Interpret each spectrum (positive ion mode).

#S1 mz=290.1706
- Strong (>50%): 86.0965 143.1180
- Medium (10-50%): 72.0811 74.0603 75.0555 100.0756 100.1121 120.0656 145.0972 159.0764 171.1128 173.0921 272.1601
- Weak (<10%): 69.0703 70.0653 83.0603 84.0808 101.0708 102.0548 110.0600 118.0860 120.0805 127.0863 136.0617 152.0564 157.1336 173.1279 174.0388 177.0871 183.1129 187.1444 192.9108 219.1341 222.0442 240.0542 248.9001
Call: Likely formula C12H23N3O5 ([M+H]+, ion C12H24N3O5+). It comes off at 0.5 min.
Fragment ions: 70.0653 C4H8N+ | 72.0811 C4H10N+ | 74.0603 C3H8NO+ | 75.0555 C2H7N2O+ | 83.0603 C4H7N2+ | 86.0965 C5H12N+ | 100.0756 C5H10NO+ | 100.1121 C6H14N+ | 110.0600 C6H8NO+ | 118.0860 C5H12NO2+ | 120.0656 C4H10NO3+ | 120.0805 C8H10N+ | 127.0863 C6H11N2O+ | 143.1180 C7H15N2O+ | 145.0972 C6H13N2O2+ | 159.0764 C6H11N2O3+ | 171.1128 C8H15N2O2+ | 173.0921 C7H13N2O3+ | 173.1279 C8H17N2O2+ | 177.0871 C6H13N2O4+ | 187.1444 C9H19N2O2+ | 219.1341 C9H19N2O4+ | 272.1601 C12H22N3O4+

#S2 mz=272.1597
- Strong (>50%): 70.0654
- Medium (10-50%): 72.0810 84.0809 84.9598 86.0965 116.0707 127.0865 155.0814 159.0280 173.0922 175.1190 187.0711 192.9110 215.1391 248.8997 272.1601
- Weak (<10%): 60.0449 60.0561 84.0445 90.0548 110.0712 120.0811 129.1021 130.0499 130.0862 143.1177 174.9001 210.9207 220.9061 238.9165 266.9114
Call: Likely formula C12H21N3O4 ([M+H]+, ion C12H22N3O4+). It comes off at 0.5 min.
Ranked candidates for C12H21N3O4 [M+H]+: 14% Gly-Pro-Val, CC(C)C(NC(=O)C1CCCN1C(=O)CN)C(=O)O | 86% something else
Fragment ions: 60.0449 C2H6NO+ | 70.0654 C4H8N+ | 72.0810 C4H10N+ | 84.0445 C4H6NO+ | 84.0809 C5H10N+ | 86.0965 C5H12N+ | 110.0712 C5H8N3+ | 116.0707 C5H10NO2+ | 120.0811 C8H10N+ | 127.0865 C6H11N2O+ | 129.1021 C6H13N2O+ | 130.0499 C5H8NO3+ | 130.0862 C6H12NO2+ | 143.1177 C7H15N2O+ | 155.0814 C7H11N2O2+ | 159.0280 C4H5N3O4+• | 173.0922 C7H13N2O3+ | 187.0711 C7H11N2O4+ | 215.1391 C10H19N2O3+ | 272.1601 precursor

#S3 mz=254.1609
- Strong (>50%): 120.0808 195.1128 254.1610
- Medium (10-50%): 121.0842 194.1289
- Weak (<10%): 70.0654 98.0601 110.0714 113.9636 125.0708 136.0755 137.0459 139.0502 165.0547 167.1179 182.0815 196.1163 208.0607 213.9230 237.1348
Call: Ion formula C11H20N5O2+; adduct and structure open. Likely class: Carboxylic acids and derivatives. It comes off at 0.4 min.
Fragment ions: 70.0654 C4H8N+ | 120.0808 C8H10N+ | 136.0755 C8H10NO+ | 137.0459 C5H5N4O+ | 139.0502 C6H7N2O2+ | 167.1179 C9H15N2O+ | 194.1289 C10H16N3O+ | 195.1128 C10H15N2O2+ | 237.1348 C11H17N4O2+ | 254.1610 precursor

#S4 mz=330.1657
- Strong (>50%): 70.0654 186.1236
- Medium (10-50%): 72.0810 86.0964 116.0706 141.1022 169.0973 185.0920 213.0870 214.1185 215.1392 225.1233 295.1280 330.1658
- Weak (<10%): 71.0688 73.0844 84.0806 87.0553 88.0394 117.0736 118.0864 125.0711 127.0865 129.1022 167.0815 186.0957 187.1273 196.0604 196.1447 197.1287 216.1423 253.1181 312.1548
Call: Ion formula C14H24N3O6+; adduct and structure open. Likely class: Carboxylic acids and derivatives. It comes off at 0.5 min.
Fragment ions: 70.0654 C4H8N+ | 72.0810 C4H10N+ | 86.0964 C5H12N+ | 88.0394 C3H6NO2+ | 116.0706 C5H10NO2+ | 118.0864 C5H12NO2+ | 125.0711 C6H9N2O+ | 127.0865 C6H11N2O+ | 141.1022 C7H13N2O+ | 167.0815 C8H11N2O2+ | 169.0973 C8H13N2O2+ | 185.0920 C8H13N2O3+ | 186.1236 C8H16N3O2+ | 213.0870 C9H13N2O4+ | 214.1185 C9H16N3O3+ | 215.1392 C10H19N2O3+ | 225.1233 C11H17N2O3+ | 253.1181 C12H17N2O4+ | 295.1280 C14H19N2O5+ | 312.1548 C14H22N3O5+ | 330.1658 precursor

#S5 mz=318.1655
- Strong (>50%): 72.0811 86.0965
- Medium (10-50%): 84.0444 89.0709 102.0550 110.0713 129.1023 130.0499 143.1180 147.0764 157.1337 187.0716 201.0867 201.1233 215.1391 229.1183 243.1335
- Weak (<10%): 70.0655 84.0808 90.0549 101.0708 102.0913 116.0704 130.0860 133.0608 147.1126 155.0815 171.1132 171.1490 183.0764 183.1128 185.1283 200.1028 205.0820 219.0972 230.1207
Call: Likely formula C13H23N3O6 ([M+H]+, ion C13H24N3O6+). It comes off at 0.4 min.
Fragment ions: 70.0655 C4H8N+ | 72.0811 C4H10N+ | 84.0444 C4H6NO+ | 84.0808 C5H10N+ | 86.0965 C5H12N+ | 89.0709 C3H9N2O+ | 90.0549 C3H8NO2+ | 101.0708 C4H9N2O+ | 102.0550 C4H8NO2+ | 102.0913 C5H12NO+ | 110.0713 C5H8N3+ | 129.1023 C6H13N2O+ | 130.0499 C5H8NO3+ | 130.0860 C6H12NO2+ | 133.0608 C4H9N2O3+ | 143.1180 C7H15N2O+ | 147.0764 C5H11N2O3+ | 147.1126 C6H15N2O2+ | 155.0815 C7H11N2O2+ | 157.1337 C8H17N2O+ | 171.1132 C8H15N2O2+ | 171.1490 C9H19N2O+ | 183.0764 C8H11N2O3+ | 183.1128 C9H15N2O2+ | 185.1283 C9H17N2O2+ | 187.0716 C7H11N2O4+ | 200.1028 C8H14N3O3+ | 201.0867 C8H13N2O4+ | 201.1233 C9H17N2O3+ | 205.0820 C7H13N2O5+ | 215.1391 C10H19N2O3+ | 219.0972 C8H15N2O5+ | 229.1183 C10H17N2O4+ | 243.1335 C11H19N2O4+

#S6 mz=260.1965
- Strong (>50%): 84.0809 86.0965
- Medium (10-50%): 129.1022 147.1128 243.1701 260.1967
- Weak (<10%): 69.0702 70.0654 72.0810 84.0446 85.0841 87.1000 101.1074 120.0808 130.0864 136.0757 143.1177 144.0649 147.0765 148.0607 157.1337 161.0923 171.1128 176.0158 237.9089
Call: Likely formula C12H25N3O3 ([M+H]+, ion C12H26N3O3+). Likely class: Carboxylic acids and derivatives. It comes off at 0.5 min.
Ranked candidates for C12H25N3O3 [M+H]+: 17% isoleucyl-lysine, CCC(C)C(N)C(=O)NC(CCCCN)C(=O)O | 10% leucyllysine, CC(C)CC(N)C(=O)NC(CCCCN)C(=O)O | 4% H-Lys-Leu-OH, CC(C)CC(NC(=O)C(N)CCCCN)C(=O)O | 4% Lysyl-Isoleucine, CCC(C)C(NC(=O)C(N)CCCCN)C(=O)O | 65% something else
Fragment ions: 70.0654 C4H8N+ | 84.0446 C4H6NO+ | 84.0809 C5H10N+ | 86.0965 C5H12N+ | 101.1074 C5H13N2+ | 129.1022 C6H13N2O+ | 130.0864 C6H12NO2+ | 136.0757 C8H10NO+ | 147.0765 C5H11N2O3+ | 147.1128 C6H15N2O2+ | 157.1337 C8H17N2O+ | 171.1128 C8H15N2O2+ | 243.1701 C12H23N2O3+ | 260.1967 precursor

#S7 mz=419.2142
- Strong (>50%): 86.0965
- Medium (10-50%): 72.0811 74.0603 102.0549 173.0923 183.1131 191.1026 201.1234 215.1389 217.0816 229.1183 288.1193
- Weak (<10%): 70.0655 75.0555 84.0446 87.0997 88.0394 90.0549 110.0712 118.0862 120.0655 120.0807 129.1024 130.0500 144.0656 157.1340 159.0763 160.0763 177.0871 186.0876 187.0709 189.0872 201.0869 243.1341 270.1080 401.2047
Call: Likely formula C17H30N4O8 ([M+H]+, ion C17H31N4O8+). Likely class: Polypeptides. It comes off at 0.5 min.
Ranked candidates for C17H30N4O8 [M+H]+: 13% CC(C)CC(N)C(=O)NC(CC(=O)O)C(=O)NC(C(=O)NC(C)C(=O)O)C(C)O (in silico) | 3% CCC(C)C(N)C(=O)NC(CC(=O)O)C(=O)NC(C(=O)NC(C)C(=O)O)C(C)O (in silico) | 84% something else
Fragment ions: 70.0655 C4H8N+ | 72.0811 C4H10N+ | 74.0603 C3H8NO+ | 75.0555 C2H7N2O+ | 84.0446 C4H6NO+ | 86.0965 C5H12N+ | 88.0394 C3H6NO2+ | 90.0549 C3H8NO2+ | 102.0549 C4H8NO2+ | 110.0712 C5H8N3+ | 120.0655 C4H10NO3+ | 120.0807 C8H10N+ | 129.1024 C6H13N2O+ | 144.0656 C6H10NO3+ | 157.1340 C8H17N2O+ | 159.0763 C6H11N2O3+ | 160.0763 C10H10NO+ | 173.0923 C7H13N2O3+ | 183.1131 C9H15N2O2+ | 186.0876 C7H12N3O3+ | 187.0709 C7H11N2O4+ | 189.0872 C7H13N2O4+ | 191.1026 C7H15N2O4+ | 201.0869 C8H13N2O4+ | 201.1234 C9H17N2O3+ | 215.1389 C10H19N2O3+ | 217.0816 C8H13N2O5+ | 229.1183 C10H17N2O4+ | 243.1341 C11H19N2O4+ | 270.1080 C11H16N3O5+ | 288.1193 C11H18N3O6+ | 401.2047 C17H29N4O7+

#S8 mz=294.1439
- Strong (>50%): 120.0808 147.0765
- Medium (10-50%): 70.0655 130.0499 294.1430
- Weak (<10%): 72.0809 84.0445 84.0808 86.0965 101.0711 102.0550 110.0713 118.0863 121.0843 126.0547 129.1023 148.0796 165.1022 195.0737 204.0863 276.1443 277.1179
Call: Level 3: C14H19N3O4 | [M+H]+ | Phe-Gln or isomer | NC(=O)CCC(NC(=O)C(N)Cc1ccccc1)C(=O)O. Belongs to Carboxylic acids and derivatives. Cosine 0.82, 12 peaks. It comes off at 0.5 min.
Fragment ions: 84.0445 C4H6NO+ | 84.0808 C5H10N+ | 86.0965 C5H12N+ | 101.0711 C4H9N2O+ | 120.0808 C8H10N+ | 126.0547 C6H8NO2+ | 129.1023 C6H13N2O+ | 130.0499 C5H8NO3+ | 147.0765 C5H11N2O3+ | 165.1022 C9H13N2O+ | 277.1179 C14H17N2O4+ | 294.1430 precursor

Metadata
Sample origin: Mus musculus
Acquired on: Q Exactive
Preparation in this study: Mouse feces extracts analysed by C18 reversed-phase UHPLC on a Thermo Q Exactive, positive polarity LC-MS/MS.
Genotype: Fpr1 knockout
Medium: high-fat diet
Material: feces
Data set: SEED - Fpr1
Tags: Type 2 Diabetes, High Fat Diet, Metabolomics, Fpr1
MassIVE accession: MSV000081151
